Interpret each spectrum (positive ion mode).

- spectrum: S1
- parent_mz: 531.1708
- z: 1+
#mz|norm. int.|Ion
207.0648|100|C11H11O4+
175.0379|24|C10H7O3+
119.0474|11|C8H7O+
369.1202|10|
259.0959|9|C15H15O4+
177.0531|9|C10H9O3+
147.0414|7|
208.0679|6|
337.1109|6|C13H21O10+ loss of C10H10O4
145.0475|4|
529.2592|4|
176.0424|4|
305.0818|4|
201.0582|4|
Interpretation: Ion formula C23H31O14+; adduct and structure open. Class: Cinnamic acids and derivatives. Estimated probability 1.00. tR 2.7 min.

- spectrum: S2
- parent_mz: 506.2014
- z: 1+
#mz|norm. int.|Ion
207.0647|100|C11H11O4+
175.0381|27|C10H7O3+
121.0639|20|C8H9O+
506.2012|14|C25H32NO10+ precursor
208.0686|13|
147.0430|12|C9H7O2+
281.0789|10|C17H13O4+
138.0912|9|C8H12NO+
369.1183|9|
259.0957|8|C15H15O4+
251.0690|5|C16H11O3+
351.1077|5|C17H19O8+ loss of C8H13NO2
119.0482|4|C8H7O+
176.0416|4|
Interpretation: Ion formula C25H32NO10+; adduct and structure open. Estimated probability 0.98. tR 2.2 min.

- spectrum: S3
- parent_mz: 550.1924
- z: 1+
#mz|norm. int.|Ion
207.0652|100|C11H11O4+
205.0498|63|C11H9O4+
547.2169|59|
548.2205|29|
175.0393|21|C10H7O3+
177.0546|21|C10H9O3+
208.0675|15|
147.0427|13|C9H7O2+
206.0507|10|
224.1122|10|C8H18NO6+
242.1176|10|C15H16NO2+
550.1942|9|C26H32NO12+ precursor
137.0612|7|
352.1036|7|
Interpretation: Ion formula C26H32NO12+; adduct and structure open. Estimated probability 0.98. tR 2.5 min.

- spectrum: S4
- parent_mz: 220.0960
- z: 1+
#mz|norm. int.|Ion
220.0963|100|C12H14NO3+ precursor
202.0860|95|C12H12NO2+ loss of H2O
203.0888|15|
203.1799|5|
174.0540|5|C10H8NO2+ loss of C2H6O
174.0854|5|
161.1313|4|
146.0597|3|
Interpretation: Ion formula C12H14NO3+; adduct and structure open. Estimated probability 1.00. tR 1.4 min.

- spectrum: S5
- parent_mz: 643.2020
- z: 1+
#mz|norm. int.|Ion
337.1063|100|C20H17O5+
355.1176|99|C20H19O6+
207.0645|72|C11H11O4+
305.0815|57|C19H13O4+
137.0584|40|C8H9O2+
290.0556|29|C18H10O4+•
338.1111|28|
201.0543|28|C12H9O3+
325.1067|28|C19H17O5+
641.2473|26|
177.0551|22|
356.1194|22|
517.1676|21|C26H29O11+ loss of C6H6O3
208.0682|16|
Interpretation: Ion formula C32H35O14+; adduct and structure open. Class: 2-arylbenzofuran flavonoids. Estimated probability 0.98. tR 3.3 min.

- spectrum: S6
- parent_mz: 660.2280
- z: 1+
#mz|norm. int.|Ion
177.0544|100|C10H9O3+
207.0651|73|C11H11O4+
292.1194|41|
175.0381|23|C10H7O3+
145.0269|17|C9H5O2+
208.0676|11|
660.2344|10|
369.1185|8|
178.0571|7|
293.1212|5|
657.3455|4|
147.0435|4|C9H7O2+
501.1236|4|
149.0585|4|C9H9O2+
Interpretation: Ion formula C32H38NO14+; adduct and structure open. Estimated probability 0.95. tR 3.3 min.

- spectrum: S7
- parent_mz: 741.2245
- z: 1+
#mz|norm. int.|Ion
289.0700|100|C15H13O6+
153.0177|50|C7H5O4+
127.0381|28|C6H7O3+
145.0491|22|C6H9O4+
85.0277|19|C4H5O2+
290.0734|17|
207.0649|15|
331.0794|14|C17H15O7+
163.0581|14|C6H11O5+
147.0642|13|C6H11O4+
255.0863|11|C12H15O6+
129.0539|11|C6H9O3+
307.1031|11|
103.0383|9|C4H7O3+
Interpretation: Level 3: related to the [M+H]+ ion of Melitidin, CC1OC(OC2C(Oc3cc(O)c4c(c3)OC(c3ccc(O)cc3)CC4=O)OC(COC(=O)CC(C)(O)CC(=O)O)C(O)C2O)C(O)C(O)C1O, with +O (+15.9949 Da). Ion C33H41O19+, neutral C33H40O19. Probably an extra oxygen (hydroxylated or oxidized form); the site is not known. The scaffold is a hypothesis. tR 2.8 min.

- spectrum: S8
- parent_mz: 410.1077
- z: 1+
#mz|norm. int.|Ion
162.0545|100|C9H8NO2+
163.0577|12|
410.1085|8|C18H20NO10+ precursor
177.0537|6|C10H9O3+
233.0243|5|
199.0356|5|
246.1134|4|
144.0451|3|
Interpretation: Likely formula C18H19NO10 ([M+H]+, ion C18H20NO10+). Estimated probability 0.91. tR 1.5 min.

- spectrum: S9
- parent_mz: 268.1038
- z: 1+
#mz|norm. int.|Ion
136.0610|100|C5H6N5+ loss of C5H8O4
268.1028|36|C10H14N5O4+ precursor
85.0279|30|C4H5O2+ loss of C6H9N5O2
145.0489|30|C6H9O4+ loss of C4H5N5
127.0389|11|C6H7O3+ loss of C4H7N5O
163.0613|11|C7H7N4O+ loss of C3H7NO3
137.0636|6|
97.0267|5|
91.0378|5|C3H7O3+ loss of C7H7N5O
229.0883|4|
119.0338|3|
Interpretation: C10H14N5O4+ fits the precursor and fragments; [M+H]+ of C10H13N5O4. Structure not assigned. tR 0.5 min.

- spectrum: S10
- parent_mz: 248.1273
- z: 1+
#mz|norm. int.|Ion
248.1284|100|C14H18NO3+ precursor
177.0540|75|C10H9O3+ loss of C4H9N
145.0285|23|C9H5O2+ loss of C5H13NO
178.0560|9|
212.0709|6|
117.0321|5|C8H5O+ loss of C6H13NO2
184.0745|5|C12H10NO+ loss of C2H8O2
146.0289|4|
186.0906|4|C12H12NO+ loss of C2H6O2
188.0714|4|
149.0596|3|C9H9O2+ loss of C5H9NO
230.0813|3|
129.0700|2|
Interpretation: Ion formula C14H18NO3+; adduct and structure open. Class: Cinnamic acids and derivatives. Estimated probability 1.00. tR 1.5 min.

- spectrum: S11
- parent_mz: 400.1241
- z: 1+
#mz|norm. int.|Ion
152.0703|100|C8H10NO2+
134.0594|59|C8H8NO+
153.0740|10|
135.0627|5|
Interpretation: Likely formula C17H21NO10 ([M+H]+, ion C17H22NO10+). Estimated probability 0.97. tR 2.8 min.
Possible structures for C17H21NO10 [M+H]+ (probability): CNc1ccccc1C(=O)OC1OC(COC(=O)CC(=O)O)C(O)C(O)C1O (in silico) (0.14) | not listed (0.86)

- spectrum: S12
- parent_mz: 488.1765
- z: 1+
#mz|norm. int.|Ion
259.0958|100|C15H15O4+
308.1130|90|C15H18NO6+ loss of C6H12O6
290.1023|56|C15H16NO5+ loss of C6H14O7
236.0902|54|C12H14NO4+
177.0529|37|C10H9O3+
265.1537|18|
229.0853|16|C14H13O3+
309.1166|16|
260.0993|14|
229.0492|11|C13H9O4+
452.1551|10|C21H26NO10+ loss of 2 H2O
237.0945|9|
470.1649|9|C21H28NO11+ loss of H2O
145.0277|8|C9H5O2+
Interpretation: Likely formula C21H29NO12 ([M+H]+, ion C21H30NO12+). Estimated probability 0.90. tR 1.4 min.

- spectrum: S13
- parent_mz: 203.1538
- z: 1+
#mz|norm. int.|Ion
144.0804|100|C10H10N+ loss of C3H9N
203.1543|33|C13H19N2+ precursor
145.0843|11|
117.0690|4|
143.0733|3|
Interpretation: Ion formula C13H19N2+; adduct and structure open. Class: Indoles and derivatives. Estimated probability 1.00. tR 1.6 min.
Possible structures for C13H19N2 [M]+ (probability): N,N,N-trimethyltryptamine, C[N+](C)(C)CCc1c[nH]c2ccccc12 (0.30) | not listed (0.70)

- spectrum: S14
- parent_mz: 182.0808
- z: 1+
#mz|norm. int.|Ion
136.0758|100|C8H10NO+ loss of CH2O2
165.0538|58|C9H9O3+ loss of NH3
119.0480|29|C8H7O+ loss of CH5NO2
141.9579|26|
147.0432|24|C9H7O2+ loss of H2O + NH3
123.0441|24|C7H7O2+ loss of C2H5NO
182.0836|24|
91.0536|15|C7H7+ loss of C2H5NO3
137.0786|13|
113.9623|10|
97.9688|10|
85.0278|8|
124.0467|7|
152.0263|7|
Interpretation: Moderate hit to Tyrosine, NC(Cc1ccc(O)cc1)C(=O)O; C9H11NO3 as [M+H]+. The formula is firmer than the structure. Belongs to Carboxylic acids and derivatives. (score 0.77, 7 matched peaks). tR 0.5 min.

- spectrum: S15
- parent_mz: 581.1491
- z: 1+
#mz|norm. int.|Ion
329.0650|100|C17H13O7+
449.1107|88|
162.0537|60|
581.1466|56|C26H29O15+ precursor
299.0534|41|C16H11O6+
249.1118|40|C14H17O4+
350.1479|31|C22H22O4+•
207.0635|29|C11H11O4+
413.0872|29|C21H17O9+ loss of C5H12O6
450.1104|27|C21H22O11+•
431.0934|25|C21H19O10+ loss of C5H10O5
330.0696|23|
353.0655|22|C19H13O7+
177.0536|22|C10H9O3+
Interpretation: Ion formula C26H29O15+; adduct and structure open. Class: Flavonoids. Estimated probability 1.00. tR 2.0 min.

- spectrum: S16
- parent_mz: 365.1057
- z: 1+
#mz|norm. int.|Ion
365.1051|100|C12H22NaO11+ precursor
203.0519|31|C6H12NaO6+ loss of C6H10O5
121.0618|14|C6H10NaO+
185.0423|12|C6H10NaO5+ loss of C6H12O6
138.0917|8|
160.0737|7|
229.0862|3|
104.0689|2|
159.0338|2|
275.0202|2|
169.1224|2|C10H17O2+ loss of C2H5NaO9
122.0679|2|
363.0854|2|
163.0417|2|
Interpretation: Ion formula C12H22NaO11+; adduct and structure open. Estimated probability 0.94. tR 0.4 min.

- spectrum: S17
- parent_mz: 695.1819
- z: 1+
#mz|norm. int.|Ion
301.0698|100|C16H13O6+
286.0459|24|C15H10O6+•
695.1819|21|C31H35O18+ precursor
302.0738|16|
258.0502|10|
692.2269|5|
303.0807|5|
606.1910|4|
162.0549|3|
Interpretation: Likely formula C31H34O18 ([M+H]+, ion C31H35O18+). Class: Flavonoids. Estimated probability 0.91. tR 3.3 min.

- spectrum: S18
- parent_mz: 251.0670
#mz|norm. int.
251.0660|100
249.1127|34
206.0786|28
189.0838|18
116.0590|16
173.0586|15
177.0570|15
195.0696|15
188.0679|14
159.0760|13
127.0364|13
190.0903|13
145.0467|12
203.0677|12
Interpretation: No confident match or formula. tR 2.0 min.

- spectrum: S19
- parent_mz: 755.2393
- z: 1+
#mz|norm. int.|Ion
303.0858|100|C16H15O6+
153.0174|32|C7H5O4+
301.0701|22|
145.0483|21|C6H9O4+
127.0386|20|C6H7O3+
304.0899|16|
345.0961|15|C18H17O7+
163.0599|14|C6H11O5+
147.0641|11|C6H11O4+
129.0542|10|C6H9O3+
195.0277|10|C9H7O5+
177.0542|10|C10H9O3+
103.0379|9|C4H7O3+
417.1394|9|C18H25O11+
Interpretation: C34H42O19, [M+H]+: COc1cc(C2CC(=O)c3c(O)cc(OC4OC(COC(=O)CC(C)(O)CC(=O)O)C(O)C(O)C4OC4OC(C)C(O)C(O)C4O)cc3O2)ccc1O or an isomer (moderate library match). (Flavonoids). tR 3.3 min.

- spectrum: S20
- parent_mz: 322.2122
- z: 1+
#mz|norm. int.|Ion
322.2133|100|C17H28N3O3+ precursor
177.0541|79|C10H9O3+ loss of C7H19N3
162.0536|53|C9H8NO2+ loss of C8H20N2O
145.0270|50|C9H5O2+ loss of C8H23N3O
281.0762|13|
234.1131|11|
178.0582|10|
117.0334|8|C8H5O+
248.1307|8|
146.1644|8|C7H20N3+ loss of C10H8O3
305.1823|6|C17H25N2O3+ loss of NH3
112.1112|3|C7H14N+
149.0613|3|
144.0430|3|C9H6NO+ loss of C8H22N2O2
Interpretation: Likely formula C17H27N3O3 ([M+H]+, ion C17H28N3O3+). Estimated probability 0.96. tR 1.3 min.
Possible structures for C17H27N3O3 [M+H]+ (probability): COc1cc(C=CC(=O)NCCCCNCCCN)ccc1O (0.30) | COc1cc(C=CC(=O)NCCCNCCCCN)ccc1O (in silico) (0.06) | not listed (0.64)

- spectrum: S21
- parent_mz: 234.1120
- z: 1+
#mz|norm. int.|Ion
234.1118|100|C13H16NO3+ precursor
190.0866|23|C11H12NO2+ loss of C2H4O
189.0797|13|
175.0628|11|C10H9NO2+•
216.1014|9|C13H14NO2+ loss of H2O
148.0754|3|C9H10NO+ loss of C4H6O2
191.0870|3|
148.0505|2|C9H8O2+•
147.0673|2|
162.0874|2|
200.0706|2|C12H10NO2+ loss of CH6O
188.0670|2|
145.0622|2|
134.0967|2|C9H12N+ loss of C4H4O3
Interpretation: Likely formula C13H15NO3 ([M+H]+, ion C13H16NO3+). Class: Quinolines and derivatives. Estimated probability 0.93. tR 1.5 min.
Possible structures for C13H15NO3 [M+H]+ (probability): 6-hydroxy-2-[(2S)-2-hydroxypropyl]-1-methylquinolin-4-one, CC(O)Cc1cc(=O)c2cc(O)ccc2n1C (0.29) | not listed (0.71)

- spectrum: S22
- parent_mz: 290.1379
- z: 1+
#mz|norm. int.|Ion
290.1382|100|C16H20NO4+ precursor
230.1165|53|C14H16NO2+ loss of C2H4O2
202.0857|29|C12H12NO2+ loss of C4H8O2
272.1281|17|C16H18NO3+ loss of H2O
172.0751|16|C11H10NO+ loss of C5H10O3
200.0698|10|C12H10NO2+ loss of C4H10O2
244.1331|7|C15H18NO2+ loss of CH2O2
144.0798|7|C10H10N+ loss of C6H10O4
231.1212|6|
216.1031|5|
273.1302|4|
260.1308|4|
232.0987|3|
190.0854|3|C11H12NO2+ loss of C5H8O2
Interpretation: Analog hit: Dubinidine | COc1c2c(nc3ccccc13)OC(C(C)(O)CO)C2 | [M+H]+ | delta +14.0157 | +CH2. So [M+H]+ of C16H19NO4. Treat the relationship as a lead only. tR 1.5 min.

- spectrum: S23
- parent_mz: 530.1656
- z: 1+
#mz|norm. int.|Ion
207.0646|100|C11H11O4+
162.0544|55|C9H8NO2+
175.0372|29|C10H7O3+
369.1176|13|C17H21O9+ loss of C9H7NO2
259.0948|10|C15H15O4+
527.2468|8|
163.0585|7|
208.0692|7|
147.0437|6|C9H7O2+
351.1052|6|C17H19O8+ loss of C9H9NO3
119.0467|6|
177.0517|5|
179.0705|4|C10H11O3+
176.0417|4|
Interpretation: Likely formula C26H27NO11 ([M+H]+, ion C26H28NO11+). Estimated probability 0.94. tR 3.3 min.

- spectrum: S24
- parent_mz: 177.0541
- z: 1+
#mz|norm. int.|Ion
177.0536|100|C10H9O3+ precursor
145.0280|68|C9H5O2+ loss of CH4O
117.0325|12|C8H5O+ loss of C2H4O2
160.0739|12|
147.0422|8|C9H7O2+ loss of CH2O
150.0148|8|
149.0555|7|
115.0572|6|
158.0924|6|
106.0418|6|
171.0414|5|
120.9821|5|
128.9521|5|
174.0350|5|
Interpretation: Likely formula C10H8O3 ([M+H]+, ion C10H9O3+). Estimated probability 0.92. tR 0.6 min.

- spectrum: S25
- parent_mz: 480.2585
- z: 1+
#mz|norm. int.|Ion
480.2585|100|C25H38NO8+ precursor
121.0643|34|C8H9O+
152.1068|24|C9H14NO+
121.0997|21|C9H13+
251.0679|16|C16H11O3+
462.2481|10|C25H36NO7+ loss of H2O
93.0694|8|C7H9+
122.0671|6|
153.1089|5|
269.0794|4|
167.1065|4|C10H15O2+
392.1293|4|
122.1018|3|
149.0955|3|C10H13O+
Interpretation: Likely formula C25H37NO8 ([M+H]+, ion C25H38NO8+). Class: Saccharolipids. Estimated probability 0.91. tR 2.4 min.

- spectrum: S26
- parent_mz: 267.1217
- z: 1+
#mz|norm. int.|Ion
249.1123|100|C14H17O4+ loss of H2O
250.1161|12|
187.0746|12|C12H11O2+ loss of C2H8O3
159.0796|9|C11H11O+ loss of C3H8O4
204.0775|6|
144.0550|6|
131.0847|5|C10H11+ loss of C4H8O5
161.0945|4|C11H13O+ loss of C3H6O4
231.1013|4|
141.0689|4|
128.0599|3|
170.0706|3|
203.0706|3|
129.0669|3|
Interpretation: Likely formula C14H18O5 ([M+H]+, ion C14H19O5+). Estimated probability 0.91. tR 2.2 min.

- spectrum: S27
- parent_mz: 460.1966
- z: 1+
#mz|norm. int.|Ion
298.1439|100|C18H20NO3+ loss of C6H10O5
147.0436|43|C9H7O2+
460.1956|28|C24H30NO8+ precursor
229.0854|22|C14H13O3+
299.1492|18|
121.0637|16|C8H9O+
301.0707|12|C16H13O6+ loss of C8H17NO2
148.0479|6|
207.0662|6|
152.1065|5|C9H14NO+
85.0280|4|C4H5O2+
300.1508|4|
175.0376|4|
230.0913|4|
Interpretation: Likely formula C24H29NO8 ([M+H]+, ion C24H30NO8+). Class: Cinnamic acids and derivatives. Estimated probability 0.98. tR 2.6 min.
Possible structures for C24H29NO8 [M+H]+ (probability): CN(CCc1ccc(OC2OC(CO)C(O)C(O)C2O)cc1)C(=O)C=Cc1ccc(O)cc1 (in silico) (0.19) | not listed (0.81)

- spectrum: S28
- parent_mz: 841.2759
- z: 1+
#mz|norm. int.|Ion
207.0651|100|C11H11O4+
175.0386|25|C10H7O3+
369.1189|12|
208.0681|11|
147.0429|8|C9H7O2+
351.1074|5|C17H19O8+
119.0484|4|C8H7O+
Interpretation: Ion formula C38H49O21+; adduct and structure open. Class: Cinnamic acids and derivatives. Estimated probability 0.95. tR 2.8 min.

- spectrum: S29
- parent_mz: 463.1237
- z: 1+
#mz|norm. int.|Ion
463.1239|100|C22H23O11+ precursor
343.0811|68|C18H15O7+ loss of C4H8O4
313.0704|51|C17H13O6+ loss of C5H10O5
445.1144|26|
314.0750|22|
367.0801|21|C20H15O7+ loss of C2H8O4
427.1013|21|C22H19O9+ loss of 2 H2O
344.0839|18|
328.0577|14|C17H12O7+•
409.0920|11|C22H17O8+ loss of 3 H2O
397.0935|11|
298.0466|9|C16H10O6+•
353.1022|8|C20H17O6+ loss of C2H6O5
339.0875|8|
Interpretation: Ion formula C22H23O11+; adduct and structure open. Class: Flavonoids. Estimated probability 1.00. tR 2.5 min.

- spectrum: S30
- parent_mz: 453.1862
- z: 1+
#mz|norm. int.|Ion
453.1859|100|C21H29N2O9+ precursor
160.0748|22|C10H10NO+
229.0849|21|C14H13O3+
205.1321|8|C12H17N2O+
409.1966|5|C20H29N2O7+ loss of CO2
408.1288|2|C19H22NO9+ loss of C2H7N
161.0775|2|
202.0856|2|C12H12NO2+
187.0380|2|C11H7O3+
230.0877|1|
159.0432|1|C10H7O2+
211.0733|1|C14H11O2+
364.1429|1|
177.0501|1|C5H9N2O5+
Interpretation: Likely formula C21H28N2O9 ([M+H]+, ion C21H29N2O9+). Estimated probability 0.91. tR 1.3 min.
Possible structures for C21H28N2O9 [M+H]+ (probability): CN(C)CCc1c[nH]c2ccc(OC3OC(COC(=O)CC(=O)O)C(O)C(O)C3O)cc12 (in silico) (0.12) | CN(C)CCc1c[nH]c2cccc(OC3OC(COC(=O)CC(=O)O)C(O)C(O)C3O)c12 (in silico) (0.06) | not listed (0.82)

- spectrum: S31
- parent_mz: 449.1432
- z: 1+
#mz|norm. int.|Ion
303.0853|100|C16H15O6+ loss of C6H10O4
195.0284|86|C9H7O5+
413.1219|45|C22H21O8+ loss of 2 H2O
263.0540|45|C13H11O6+ loss of C9H14O4
369.0987|34|
177.0530|27|C10H9O3+
345.0929|26|C18H17O7+ loss of C4H8O3
229.0843|24|C14H13O3+
281.0721|22|
153.0170|20|C7H5O4+
219.0260|19|
129.0545|19|C6H9O3+
365.1184|17|
149.0941|17|
Interpretation: Likely formula C22H24O10 ([M+H]+, ion C22H25O10+). Class: Flavonoids. Estimated probability 0.92. tR 2.7 min.
Possible structures for C22H24O10 [M+H]+ (probability): COc1cc(C2CC(=O)c3c(cc(O)cc3OC3OC(C)C(O)C(O)C3O)O2)ccc1O (0.16) | Cc1cc(C2Oc3cc(O)cc(O)c3C(=O)C2OC2OC(C)C(O)C(O)C2O)ccc1O (0.04) | COc1ccc(C2CC(=O)c3c(O)cc(OC4OC(C)C(O)C(O)C4O)cc3O2)cc1O (0.04) | COc1ccc(C2CC(=O)c3c(cc(O)cc3OC3OC(C)C(O)C(O)C3O)O2)cc1O (in silico) (0.03) | not listed (0.73)

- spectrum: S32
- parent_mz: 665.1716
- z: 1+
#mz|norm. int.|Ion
271.0599|100|C15H11O5+
665.1707|20|C30H33O17+ precursor
272.0627|16|
207.0640|5|C11H11O4+
Interpretation: Ion formula C30H33O17+; adduct and structure open. Class: Flavonoids. Estimated probability 0.99. tR 3.2 min.

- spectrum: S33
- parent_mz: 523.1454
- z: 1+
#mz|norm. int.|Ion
207.0648|100|C11H11O4+
175.0384|16|C10H7O3+
208.0682|13|
369.1189|12|
147.0430|6|C9H7O2+
351.1073|5|C17H19O8+ loss of C7H8O5
359.1134|4|
119.0494|3|
Interpretation: Likely formula C24H26O13 ([M+H]+, ion C24H27O13+). Class: Organooxygen compounds. Estimated probability 0.99. tR 3.0 min.

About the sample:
Organism or sample type: Citrus sinensis
Instrument: maXis 4G
Preparation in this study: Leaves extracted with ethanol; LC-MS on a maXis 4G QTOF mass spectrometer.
Method: maXis 4G LC-MS
Material: leaf
Extract: ethanol
Data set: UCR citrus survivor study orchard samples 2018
